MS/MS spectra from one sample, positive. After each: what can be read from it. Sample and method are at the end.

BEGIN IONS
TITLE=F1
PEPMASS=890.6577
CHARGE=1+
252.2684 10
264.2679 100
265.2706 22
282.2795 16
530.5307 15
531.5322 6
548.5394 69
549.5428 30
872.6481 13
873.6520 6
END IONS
Main product ions: 548.5394 C36H70NO2+, 264.2679 C18H34N+. Likely formula C48H91NO13 ([M+H]+, ion C48H92NO13+). Likely class: Sphingolipids. Eluted at 10.7 min.

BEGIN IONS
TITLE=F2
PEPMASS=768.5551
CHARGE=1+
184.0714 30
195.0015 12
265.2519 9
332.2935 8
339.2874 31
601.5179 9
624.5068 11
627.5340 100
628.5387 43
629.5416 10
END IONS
Assigned ions: 627.5340 C41H71O4+, 339.2874 C21H39O3+. Ion formula C43H79NO8P+; adduct and structure open. Likely class: Glycerophospholipids. Eluted at 10.7 min.

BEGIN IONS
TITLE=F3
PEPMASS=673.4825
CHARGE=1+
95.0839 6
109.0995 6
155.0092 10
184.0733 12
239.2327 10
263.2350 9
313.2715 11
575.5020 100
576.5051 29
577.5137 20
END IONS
Fragments: 577.5137 C37H69O4+, 575.5020 C37H67O4+, 313.2715 C19H37O3+, 155.0092 C3H8O5P+. Likely formula C37H69O8P ([M+H]+, ion C37H70O8P+). Likely class: Glycerophospholipids. Eluted at 10.8 min.

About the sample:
Organism listed for the study: Homo sapiens
MS platform: maXis II
This injection: material: ham; food description: pork ham
Title: Foodomics - Workshop Dataset
Repository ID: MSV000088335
